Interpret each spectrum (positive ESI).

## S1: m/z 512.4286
67.0547 319, 68.0285 210, 69.0702 296, 71.0859 425 "C5H11+", 73.0288 356, 74.0966 338, 76.0396 10000 "C2H6NO2+", 81.0703 308, 83.0858 1133 "C6H11+", 85.1013 260, 89.0598 286, 95.0854 416 "C7H11+", 97.1011 1048 "C7H13+", 107.0856 335, 109.1012 916 "C8H13+", 111.1165 522 "C8H15+", 121.1008 979 "C9H13+", 123.1167 304, 135.1162 1057 "C10H15+", 139.0647 237, 191.1786 1439 "C14H23+", 209.1891 2096 "C14H25O+", 274.9846 220, 284.2197 2542, 298.2365 863 "C17H32NO3+", 302.2319 322, 309.1175 225, 311.2942 327, 368.3507 1343 "C23H46NO2+", 384.9792 246, 486.4641 244
Call: The ion is C30H58NO5+. Class: Carboxylic acids and derivatives. Confidence 1.00. tR 1414 s.

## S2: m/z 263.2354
57.0704 847 "C4H9+", 67.0546 2766 "C5H7+", 69.0701 723 "C5H9+", 71.0858 384 "C5H11+", 79.0544 484 "C6H7+", 81.0700 5479 "C6H9+", 83.0857 859 "C6H11+", 85.0648 430 "C5H9O+", 91.0537 313 "C7H7+", 93.0699 970 "C7H9+", 95.0856 6152 "C7H11+", 97.0647 318 "C6H9O+", 97.1011 523 "C7H13+", 99.0804 580 "C6H11O+", 105.0699 458 "C8H9+", 107.0854 916 "C8H11+", 109.1010 4668 "C8H13+", 111.0801 363 "C7H11O+", 113.0959 501 "C7H13O+", 119.0851 683 "C9H11+", 121.1008 1554 "C9H13+", 123.1164 2646 "C9H15+", 133.1006 1017 "C10H13+", 135.1164 1082 "C10H15+", 137.1318 1333 "C10H17+", 147.1159 1120 "C11H15+", 149.1319 1079 "C11H17+", 151.1473 813 "C11H19+", 161.1317 992 "C12H17+", 163.1475 970 "C12H19+", 165.1631 872 "C12H21+ (C6H10O lost)", 175.1473 892 "C13H19+ (C5H12O lost)", 179.1784 359 "C13H23+ (C5H8O lost)", 189.1624 496, 245.2253 4028 "C18H29+ (H2O lost)", 263.2356 10000 "C18H31O+ (precursor)"
Call: The ion is C18H31O+. Class: Fatty Acyls. Confidence 1.00. tR 1399 s.

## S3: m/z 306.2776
67.0546 1672 "C5H7+", 69.0702 706 "C5H9+", 81.0701 5205 "C6H9+", 83.0856 645 "C6H11+", 93.0701 531 "C7H9+", 95.0855 6172 "C7H11+", 97.1013 617 "C7H13+", 107.0856 1748 "C8H11+", 109.1011 5161 "C8H13+", 121.1010 1719 "C9H13+", 123.1164 3655 "C9H15+", 128.1067 544 "C7H14NO+", 131.0853 767 "C10H11+", 132.0547 354, 133.1010 656 "C10H13+", 135.1163 2119 "C10H15+", 137.1319 1924 "C10H17+", 145.1007 387, 147.1163 596 "C11H15+", 149.1320 1709 "C11H17+", 151.1488 527 "C11H19+", 159.1164 569 "C12H15+", 163.1476 1731 "C12H19+", 170.1533 334, 173.1322 742, 175.1476 564 "C13H19+", 177.1635 453 "C13H21+", 187.1477 572, 189.1629 663 "C14H21+", 191.1787 370, 201.1632 474, 251.9021 342, 261.2542 399, 271.2409 1747 "C20H31+ (H2O + NH3 lost)", 289.2515 10000 "C20H33O+ (NH3 lost)", 306.2779 2007 "C20H36NO+ (precursor)"
Call: The ion is C20H36NO+. Confidence 0.99. tR 1416 s.

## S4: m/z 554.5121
57.0704 692 "C4H9+", 67.0545 260, 69.0702 669 "C5H9+", 71.0859 262, 74.0603 1270 "C3H8NO+", 76.0396 10000 "C2H6NO2+", 81.0701 1212 "C6H9+", 83.0858 842 "C6H11+", 89.0598 753, 92.0707 1569 "C3H10NO2+", 95.0851 761 "C7H11+", 97.1011 993 "C7H13+", 107.0853 228, 109.1009 707 "C8H13+", 111.1167 223, 121.1012 1018 "C9H13+", 123.1165 1818 "C9H15+", 133.0855 493, 135.1161 972 "C10H15+", 137.1317 264, 149.1320 460 "C11H17+", 163.1471 239, 219.2094 1105 "C16H27+", 237.2201 1943 "C16H29O+", 283.2607 829, 312.2520 2488 "C18H34NO3+", 312.2882 9521 "C19H38NO2+", 313.2542 239, 314.2578 216, 330.2614 216, 330.2986 604 "C19H40NO3+", 340.3191 4106 "C21H42NO2+", 340.3581 211, 536.5017 200
Call: C34H68NO4+; most likely C34H67NO4 as [M+H]+. No structure assigned. Class: Carboxylic acids and derivatives. Confidence 0.98. tR 1393 s.

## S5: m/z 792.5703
63.9886 563, 81.0698 1120 "C6H9+", 83.0856 1454 "C6H11+", 95.0856 1530 "C7H11+", 97.1011 1129 "C7H13+", 109.1012 1089 "C8H13+", 111.1169 728 "C8H15+", 130.1588 3359, 135.1163 891 "C10H15+", 149.1315 967 "C11H17+", 184.0728 864 "C5H15NO4P+", 204.0414 854 "C7H11NO4P+", 234.8706 687, 265.2530 1096 "C18H33O+", 603.5320 10000 "C39H71O4+"
Call: The ion is C42H83NO10P+. Class: Glycerophospholipids. Confidence 0.98. tR 1456 s.

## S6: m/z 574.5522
264.2674 281, 306.3140 1152 "C21H40N+", 318.3139 10000 "C22H40N+", 336.3246 1395 "C22H42NO+"
Call: The ion is C38H72NO2+. Confidence 1.00. tR 1392 s.

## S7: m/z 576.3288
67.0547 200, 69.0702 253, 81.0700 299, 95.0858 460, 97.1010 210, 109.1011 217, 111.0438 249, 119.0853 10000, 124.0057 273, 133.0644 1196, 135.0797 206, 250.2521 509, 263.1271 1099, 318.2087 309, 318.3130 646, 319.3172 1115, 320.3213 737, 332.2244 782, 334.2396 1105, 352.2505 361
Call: No annotation. tR 1447 s.

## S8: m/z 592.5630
60.0447 200, 67.0545 208, 81.0699 206, 95.0855 334, 264.2670 209, 306.3138 1178 "C21H40N+", 310.3072 217, 318.3139 10000 "C22H40N+", 334.2366 338, 336.3244 1427 "C22H42NO+", 574.5544 304
Call: C38H74NO3+; most likely C38H73NO3 as [M+H]+. No structure assigned. Confidence 0.98. tR 1401 s.

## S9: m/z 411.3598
95.0857 1073 "C7H11+", 123.1163 818 "C9H15+", 135.1171 880 "C10H15+", 161.1322 708 "C12H17+", 180.0449 550, 187.1473 701 "C14H19+", 281.2247 825, 283.2386 618, 322.8385 635, 331.2858 667, 378.3281 819 "C28H42+•", 393.3504 7227 "C29H45+ (H2O lost)", 411.3598 10000 "C29H47O+ (precursor)"
Call: The ion is C29H47O+. Confidence 1.00. tR 1430 s.

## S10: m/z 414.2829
57.0704 366, 69.0703 417 "C5H9+", 71.0857 316, 76.0396 10000 "C2H6NO2+", 81.0700 1416 "C6H9+", 83.0857 577 "C6H11+", 95.0859 665 "C7H11+", 97.1013 753 "C7H13+", 109.1011 636 "C8H13+", 121.1007 660 "C9H13+", 123.1164 717 "C9H15+", 134.9261 304, 135.1165 1261 "C10H15+", 149.1318 428 "C11H17+", 163.1471 399, 212.8495 313, 219.2097 1824 "C16H27+", 237.2207 675 "C16H29O+", 312.2516 2124 "C18H34NO3+", 316.7839 327, 320.0550 352
Call: C22H40NO6+; most likely C22H39NO6 as [M+H]+. No structure assigned. Class: Carboxylic acids and derivatives. Confidence 0.97. tR 1404 s.

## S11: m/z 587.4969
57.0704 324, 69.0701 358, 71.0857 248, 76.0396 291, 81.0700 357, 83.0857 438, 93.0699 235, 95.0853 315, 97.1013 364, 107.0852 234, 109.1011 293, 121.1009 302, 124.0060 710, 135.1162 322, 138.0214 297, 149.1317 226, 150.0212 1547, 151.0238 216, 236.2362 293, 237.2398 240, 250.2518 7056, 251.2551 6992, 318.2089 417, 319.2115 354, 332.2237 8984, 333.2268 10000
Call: Unknown. tR 1464 s.

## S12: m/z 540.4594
57.0705 445 "C4H9+", 69.0703 530 "C5H9+", 71.0860 418 "C5H11+", 76.0396 10000 "C2H6NO2+", 81.0703 739 "C6H9+", 83.0856 959 "C6H11+", 95.0855 884 "C7H11+", 97.1012 846 "C7H13+", 107.0853 240, 109.1010 1111 "C8H13+", 111.1168 416 "C8H15+", 121.1008 775 "C9H13+", 123.1168 781 "C9H15+", 135.1163 1370 "C10H15+", 149.1321 743 "C11H17+", 205.1940 1641 "C15H25+", 223.2045 1230 "C15H27O+", 252.2317 495 "C16H30NO+", 298.2361 4028 "C17H32NO3+", 316.2468 578 "C17H34NO4+", 340.3184 221
Call: The ion is C32H62NO5+. Class: Carboxylic acids and derivatives. Confidence 1.00. tR 1390 s.

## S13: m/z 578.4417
55.0547 503 "C4H7+", 57.0704 2432 "C4H9+", 62.9478 340, 64.0135 363, 67.0546 1520 "C5H7+", 68.0817 383, 69.0702 1888 "C5H9+", 71.0858 1937 "C5H11+", 81.0701 1974 "C6H9+", 83.0858 2678 "C6H11+", 84.0894 409, 85.1013 853 "C6H13+", 91.9914 399, 95.0855 3972 "C7H11+", 97.1012 2006 "C7H13+", 109.1010 2026 "C8H13+", 123.1166 875 "C9H15+", 124.0060 3303 "C2H6NO3S+", 135.1156 1339, 155.1911 352, 184.0731 610, 320.2238 10000 "C16H34NO3S+", 334.2405 5938 "C17H36NO3S+", 338.2336 4844, 348.9667 420, 352.2494 1980, 440.5220 394, 461.0391 439, 466.2535 471, 522.3230 429, 542.4214 787 "C31H60NO4S+ (2 H2O lost)", 544.7057 401
Call: C31H64NO6S+; most likely C31H63NO6S as [M+H]+. No structure assigned. Class: Fatty Acyls. Confidence 0.95. tR 1423 s.
Candidates for C31H63NO6S [M+H]+, with the chance of each: CCCCCCCCCCCCCC(O)C(=O)NC(CS(=O)(=O)O)C(O)CCCCCCCCCCCCC (0.12); CC(C)CCCCCCCCCCC(O)C(=O)NC(CS(=O)(=O)O)C(O)CCCCCCCCCCC(C)C (in silico) (0.08); none of these (0.80)

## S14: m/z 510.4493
57.0704 721 "C4H9+", 67.0547 464 "C5H7+", 69.0701 383, 71.0859 1428 "C5H11+", 81.0700 453 "C6H9+", 83.0857 694 "C6H11+", 85.1010 367, 86.1048 365, 89.0598 477, 95.0856 1536 "C7H11+", 97.1015 616 "C7H13+", 109.1013 544 "C8H13+", 111.1165 390, 184.8575 327, 224.1991 1088, 236.2000 10000 "C15H26NO+", 337.9175 345, 434.4508 359, 492.4430 439, 510.4546 511 "C31H60NO4+ (precursor)"
Call: The ion is C31H60NO4+. Confidence 1.00. tR 1441 s.

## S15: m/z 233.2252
57.0703 345 "C4H9+", 62.0790 163, 67.0545 817 "C5H7+", 69.0701 396 "C5H9+", 69.9958 160, 70.0592 182, 71.0861 209 "C5H11+", 79.0546 630 "C6H7+", 81.0701 1267 "C6H9+", 83.0855 335 "C6H11+", 93.0698 1183 "C7H9+", 95.0854 1968 "C7H11+", 97.1013 312 "C7H13+", 107.0855 1770 "C8H11+", 109.1010 1174 "C8H13+", 121.1009 3506 "C9H13+", 123.1166 786 "C9H15+", 135.1163 4783 "C10H15+ (C7H14 lost)", 137.1321 361 "C10H17+ (C7H12 lost)", 149.1317 3328 "C11H17+ (C6H12 lost)", 151.1476 701 "C11H19+ (C6H10 lost)", 163.1471 1783 "C12H19+ (C5H10 lost)", 167.8683 150, 175.0957 192, 177.1628 1442 "C13H21+ (C4H8 lost)", 191.1784 315 "C14H23+ (C3H6 lost)", 192.1242 165, 216.1241 196, 233.2254 10000 "C17H29+ (precursor)"
Call: The ion is C17H29+. May be an in-source fragment. Confidence 1.00. tR 1414 s.

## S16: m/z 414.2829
66.9717 1512, 69.0701 325, 73.9348 263, 74.0968 276, 76.0396 10000 "C2H6NO2+", 81.0701 396, 83.0859 1256 "C6H11+", 95.0855 1152 "C7H11+", 97.1012 1010 "C7H13+", 109.1010 592 "C8H13+", 111.1160 271, 121.1011 1183 "C9H13+", 123.1163 559 "C9H15+", 135.1165 1023 "C10H15+", 137.1323 551 "C10H17+", 149.1313 293, 219.2103 1085 "C16H27+", 237.2197 989, 312.2518 1582 "C18H34NO3+", 382.7289 327
Call: C22H40NO6+; most likely C22H39NO6 as [M+H]+. No structure assigned. Class: Carboxylic acids and derivatives. Confidence 0.96. tR 1426 s.

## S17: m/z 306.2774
57.0703 529 "C4H9+", 67.0546 3145 "C5H7+", 69.0702 1137 "C5H9+", 81.0700 6924 "C6H9+", 83.0857 1405 "C6H11+", 93.0700 1876 "C7H9+", 95.0855 8188 "C7H11+", 97.1013 1208 "C7H13+", 107.0859 2310 "C8H11+", 109.1011 5513 "C8H13+", 114.0913 597 "C6H12NO+", 121.1009 2693 "C9H13+", 123.1164 2678 "C9H15+", 131.0849 1196 "C10H11+", 135.1165 2678 "C10H15+", 137.1321 1646 "C10H17+", 145.1010 1150 "C11H13+", 147.1162 571 "C11H15+", 149.1319 1538 "C11H17+", 151.1471 1495 "C11H19+", 159.1160 1282 "C12H15+", 161.1322 1091 "C12H17+", 163.1479 704 "C12H19+", 165.1632 695 "C12H21+", 173.1320 1573, 175.1478 1199 "C13H19+", 177.1633 1862 "C13H21+", 187.1475 705, 191.1790 1890 "C14H23+", 201.1629 1261, 205.1574 644 "C14H21O+", 205.1947 1065 "C15H25+", 261.2565 662 "C19H33+ (CH3NO lost)", 271.2406 4612 "C20H31+ (H2O + NH3 lost)", 289.2511 10000 "C20H33O+ (NH3 lost)", 306.2783 3298 "C20H36NO+ (precursor)"
Call: The ion is C20H36NO+. Confidence 0.99. tR 1439 s.

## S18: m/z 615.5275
69.0702 236, 76.0395 10000 "C2H6NO2+", 81.0703 482 "C6H9+", 83.0858 519 "C6H11+", 95.0856 566 "C7H11+", 97.1005 402 "C7H13+", 109.1008 685 "C8H13+", 111.1166 206, 115.0866 258, 121.1009 641 "C9H13+", 123.1164 662 "C9H15+", 135.1162 950 "C10H15+", 137.1317 228, 149.1319 203, 163.1472 640 "C12H19+", 219.2095 1071 "C16H27+", 237.2205 768 "C16H29O+", 266.2469 311, 298.2359 2051, 312.2517 7773 "C18H34NO3+", 330.2618 804
Call: C35H71N2O6+; most likely C35H67NO6 as [M+NH4]+. No structure assigned. Class: Carboxylic acids and derivatives. Confidence 0.98. tR 1463 s.
Candidates for C35H67NO6 [M+NH4]+, with the chance of each: CC(C)CCCCCCCCCCCC(O)CC(=O)OC(CCCCCCCCCCC(C)C)CC(=O)NCC(=O)O (in silico) (0.12); CC(C)CCCCCCCCCCCC(CC(=O)NCC(=O)O)OC(=O)CC(O)CCCCCCCCCCC(C)C (in silico) (0.08); none of these (0.80)

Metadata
Sample origin: Leeuwenhoekiella aequorea
Acquired on: Q Exactive Plus
Preparation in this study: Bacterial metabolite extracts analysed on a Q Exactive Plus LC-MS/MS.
Setting: Wadden Sea isolate
Material: bacterial metabolite extract
Dataset: microbeMASST submission MPI Bremen
Tags: Bacteria, Metabolite extract
